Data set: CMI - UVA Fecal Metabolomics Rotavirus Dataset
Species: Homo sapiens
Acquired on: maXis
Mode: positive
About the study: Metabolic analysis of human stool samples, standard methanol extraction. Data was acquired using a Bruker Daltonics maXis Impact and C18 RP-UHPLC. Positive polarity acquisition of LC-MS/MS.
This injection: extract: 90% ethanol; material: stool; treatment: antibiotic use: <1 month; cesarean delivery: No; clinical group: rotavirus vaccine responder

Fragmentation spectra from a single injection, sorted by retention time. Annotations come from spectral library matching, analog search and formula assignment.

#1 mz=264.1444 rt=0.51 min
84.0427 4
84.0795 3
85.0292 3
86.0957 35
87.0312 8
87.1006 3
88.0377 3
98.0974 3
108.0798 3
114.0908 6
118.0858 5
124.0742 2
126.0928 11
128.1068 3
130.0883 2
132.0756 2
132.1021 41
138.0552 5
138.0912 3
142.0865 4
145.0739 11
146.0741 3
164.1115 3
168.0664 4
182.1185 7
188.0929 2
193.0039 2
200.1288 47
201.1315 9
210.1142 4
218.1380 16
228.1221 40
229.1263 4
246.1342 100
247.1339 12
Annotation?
C11H22NO6+; most likely C11H21NO6 as [M+H]+. No structure assigned. Likely class: Carboxylic acids and derivatives. Confidence 0.92.
Peak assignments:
86.0957: C5H12N+
114.0908: C6H12NO+
118.0858: C5H12NO2+
132.1021: C6H14NO2+
138.0552: C7H8NO2+
142.0865: C7H12NO2+
182.1185: C10H16NO2+
200.1288: C10H18NO3+
218.1380: C10H20NO4+
246.1342: C11H20NO5+
Candidates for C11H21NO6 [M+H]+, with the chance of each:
CC(C)CC(NCC(=O)C(O)C(O)CO)C(=O)O 0.08
CC(C)CC(NC1OC(CO)C(O)C1O)C(=O)O (in silico) 0.03
CC(C)CC(NC(=O)CC(O)C(O)CO)C(=O)O (in silico) 0.03
other 0.86

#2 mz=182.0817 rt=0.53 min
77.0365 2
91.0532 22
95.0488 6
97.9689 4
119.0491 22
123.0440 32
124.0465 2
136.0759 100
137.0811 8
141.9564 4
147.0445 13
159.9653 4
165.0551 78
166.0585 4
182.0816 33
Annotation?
Composition C9H12NO3+; not identified further. Likely class: Carboxylic acids and derivatives. Confidence 1.00.
Peak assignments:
95.0488: C6H7O+
119.0491: C8H7O+
123.0440: C7H7O2+
136.0759: C8H10NO+
147.0445: C9H7O2+
165.0551: C9H9O3+
182.0816: C9H12NO3+ precursor

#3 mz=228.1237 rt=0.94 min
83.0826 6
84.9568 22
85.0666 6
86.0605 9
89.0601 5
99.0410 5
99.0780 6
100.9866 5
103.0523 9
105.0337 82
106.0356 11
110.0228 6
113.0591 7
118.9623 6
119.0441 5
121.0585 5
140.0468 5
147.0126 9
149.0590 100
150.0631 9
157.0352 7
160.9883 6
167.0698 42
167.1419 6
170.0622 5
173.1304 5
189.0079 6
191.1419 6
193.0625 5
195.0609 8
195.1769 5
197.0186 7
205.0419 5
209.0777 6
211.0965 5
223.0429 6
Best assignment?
Composition C11H18NO4+; not identified further. Confidence 0.92.
Peak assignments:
89.0601: C4H9O2+
100.9866: C3HO4+
105.0337: C7H5O+
113.0591: C6H9O2+
149.0590: C9H9O2+
167.0698: C9H11O3+
211.0965: C11H15O4+

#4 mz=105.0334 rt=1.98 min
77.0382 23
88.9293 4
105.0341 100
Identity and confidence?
Composition C7H5O+; not identified further. May be an in-source fragment. Confidence 0.93.
Peak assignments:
77.0382: C6H5+
105.0341: C7H5O+ precursor

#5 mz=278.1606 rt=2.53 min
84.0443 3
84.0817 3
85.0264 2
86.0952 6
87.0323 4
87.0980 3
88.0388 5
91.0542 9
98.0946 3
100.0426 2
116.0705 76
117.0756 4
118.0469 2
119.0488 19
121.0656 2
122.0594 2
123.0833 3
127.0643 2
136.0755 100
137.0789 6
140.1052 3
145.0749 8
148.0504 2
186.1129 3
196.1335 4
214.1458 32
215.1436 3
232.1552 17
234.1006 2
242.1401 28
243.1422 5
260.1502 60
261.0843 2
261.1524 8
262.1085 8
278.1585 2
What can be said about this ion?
C12H24NO6+; most likely C12H23NO6 as [M+H]+. No structure assigned. Confidence 0.93.
Peak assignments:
88.0388: C3H6NO2+
91.0542: C7H7+
116.0705: C5H10NO2+
119.0488: C8H7O+
136.0755: C8H10NO+
232.1552: C11H22NO4+
260.1502: C12H22NO5+
278.1585: C12H24NO6+ precursor

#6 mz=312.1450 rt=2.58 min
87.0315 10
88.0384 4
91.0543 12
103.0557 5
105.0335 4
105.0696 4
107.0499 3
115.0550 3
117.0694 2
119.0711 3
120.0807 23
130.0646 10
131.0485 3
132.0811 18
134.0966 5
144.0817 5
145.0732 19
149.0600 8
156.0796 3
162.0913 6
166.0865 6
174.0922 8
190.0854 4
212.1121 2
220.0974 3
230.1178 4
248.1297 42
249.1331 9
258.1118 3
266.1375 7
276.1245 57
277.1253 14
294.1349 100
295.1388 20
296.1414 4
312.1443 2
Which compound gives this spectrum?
C15H22NO6+; most likely C15H21NO6 as [M+H]+. No structure assigned. Confidence 0.99.
Peak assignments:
91.0543: C7H7+
105.0335: C7H5O+
120.0807: C8H10N+
130.0646: C9H8N+
132.0811: C9H10N+
134.0966: C9H12N+
144.0817: C10H10N+
149.0600: C9H9O2+
162.0913: C10H12NO+
166.0865: C9H12NO2+
174.0922: C11H12NO+
294.1349: C15H20NO5+
312.1443: C15H22NO6+ precursor
Candidates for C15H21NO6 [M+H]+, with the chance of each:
CC1OC(O)(CNC(Cc2ccccc2)C(=O)O)C(O)C1O (in silico) 0.13
other 0.87

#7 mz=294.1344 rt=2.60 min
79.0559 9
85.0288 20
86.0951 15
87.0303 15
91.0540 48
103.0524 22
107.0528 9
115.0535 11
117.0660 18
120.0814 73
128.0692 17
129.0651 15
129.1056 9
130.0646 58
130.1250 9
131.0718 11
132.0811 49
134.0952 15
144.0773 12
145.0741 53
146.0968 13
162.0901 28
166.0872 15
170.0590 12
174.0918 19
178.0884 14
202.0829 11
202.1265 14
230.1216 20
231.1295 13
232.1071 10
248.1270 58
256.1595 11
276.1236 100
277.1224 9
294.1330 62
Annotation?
Composition C15H20NO5+; not identified further. Confidence 0.99.
Peak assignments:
85.0288: C4H5O2+
91.0540: C7H7+
115.0535: C9H7+
120.0814: C8H10N+
130.0646: C9H8N+
132.0811: C9H10N+
146.0968: C10H12N+
166.0872: C9H12NO2+
174.0918: C11H12NO+
276.1236: C15H18NO4+
294.1330: C15H20NO5+ precursor

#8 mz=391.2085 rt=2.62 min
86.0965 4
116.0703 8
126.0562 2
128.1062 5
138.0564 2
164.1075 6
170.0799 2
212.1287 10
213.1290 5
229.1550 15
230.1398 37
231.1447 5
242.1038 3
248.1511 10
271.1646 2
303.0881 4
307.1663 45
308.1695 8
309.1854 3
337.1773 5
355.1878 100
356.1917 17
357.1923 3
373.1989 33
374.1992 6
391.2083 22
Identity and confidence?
C17H31N2O8+; most likely C17H30N2O8 as [M+H]+. No structure assigned. Likely class: Carboxylic acids and derivatives. Confidence 0.91.
Peak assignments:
116.0703: C5H10NO2+
128.1062: C7H14NO+
164.1075: C10H14NO+
212.1287: C11H18NO3+
229.1550: C11H21N2O3+
230.1398: C11H20NO4+
307.1663: C16H23N2O4+
337.1773: C17H25N2O5+
355.1878: C17H27N2O6+
373.1989: C17H29N2O7+
391.2083: C17H31N2O8+ precursor
Candidates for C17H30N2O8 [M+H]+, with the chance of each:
CC(C)CC(NCC(=O)C(O)C(O)C(O)CO)C(=O)N1CCCC1C(=O)O (in silico) 0.17
CCC(C)C(NCC(=O)C(O)C(O)C(O)CO)C(=O)N1CCCC1C(=O)O (in silico) 0.03
other 0.80

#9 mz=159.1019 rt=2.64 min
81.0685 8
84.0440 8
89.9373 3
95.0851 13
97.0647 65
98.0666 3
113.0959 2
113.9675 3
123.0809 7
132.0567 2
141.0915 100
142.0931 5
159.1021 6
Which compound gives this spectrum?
C8H15O3+; most likely C8H14O3 as [M+H]+. No structure assigned. Confidence 0.97.
Peak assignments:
95.0851: C7H11+
97.0647: C6H9O+
123.0809: C8H11O+
141.0915: C8H13O2+
159.1021: C8H15O3+ precursor
Candidates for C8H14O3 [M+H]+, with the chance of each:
7-keto-n-caprylic acid, CC(=O)CCCCCC(=O)O 0.10
other 0.90

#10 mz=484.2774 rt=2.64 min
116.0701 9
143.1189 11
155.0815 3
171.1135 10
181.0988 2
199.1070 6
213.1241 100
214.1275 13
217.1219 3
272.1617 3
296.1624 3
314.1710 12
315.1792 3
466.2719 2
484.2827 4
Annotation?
C22H38N5O7+; most likely C22H37N5O7 as [M+H]+. No structure assigned. Confidence 0.97.
Peak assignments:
116.0701: C5H10NO2+
143.1189: C7H15N2O+
171.1135: C8H15N2O2+
213.1241: C10H17N2O3+
314.1710: C14H24N3O5+
484.2827: C22H38N5O7+ precursor

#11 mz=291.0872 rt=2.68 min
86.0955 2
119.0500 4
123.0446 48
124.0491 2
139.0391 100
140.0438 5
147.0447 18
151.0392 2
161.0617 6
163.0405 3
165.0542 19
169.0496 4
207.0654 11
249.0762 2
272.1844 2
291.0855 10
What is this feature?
Level 2: epicatechin | C15H14O6 | [M+H]+ | Oc1cc(O)c2c(c1)OC(c1ccc(O)c(O)c1)C(O)C2 The spectrum does not separate it from 3`,4,4`,5,7-Pentahydroxyflavan (Oc1cc(O)c2c(c1)OC(c1ccc(O)c(O)c1)CC2O). Compound class: Phenylpropanoids and polyketides > Flavonoids.
Peak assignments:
119.0500: C8H7O+
123.0446: C7H7O2+
139.0391: C7H7O3+
147.0447: C9H7O2+
151.0392: C8H7O3+
165.0542: C9H9O3+
169.0496: C8H9O4+
207.0654: C11H11O4+
249.0762: C13H13O5+
291.0855: C15H15O6+ precursor

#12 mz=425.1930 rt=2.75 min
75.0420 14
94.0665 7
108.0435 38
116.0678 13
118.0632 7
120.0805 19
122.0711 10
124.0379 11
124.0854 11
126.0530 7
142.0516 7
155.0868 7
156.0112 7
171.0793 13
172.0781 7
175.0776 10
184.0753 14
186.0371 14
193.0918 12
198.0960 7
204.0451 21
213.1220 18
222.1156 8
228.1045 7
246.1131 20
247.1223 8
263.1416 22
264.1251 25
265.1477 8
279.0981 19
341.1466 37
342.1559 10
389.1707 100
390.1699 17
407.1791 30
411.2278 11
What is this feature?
C20H29N2O8+; most likely C20H28N2O8 as [M+H]+. No structure assigned. Likely class: Carboxylic acids and derivatives. Confidence 0.91.
Peak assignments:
108.0435: C6H6NO+
120.0805: C8H10N+
184.0753: C12H10NO+
246.1131: C14H16NO3+
247.1223: C17H15N2+
264.1251: C17H16N2O+•
279.0981: C13H15N2O5+
341.1466: C16H23NO7+•
342.1559: C16H24NO7+
389.1707: C20H25N2O6+
Candidates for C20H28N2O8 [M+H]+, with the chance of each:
O=C(CNC(Cc1ccccc1)C(=O)N1CCCC1C(=O)O)C(O)C(O)C(O)CO (in silico) 0.11
O=C(O)C1CCCN1C(=O)C(Cc1ccccc1)NCC1(O)OC(CO)C(O)C1O (in silico) 0.04
other 0.85
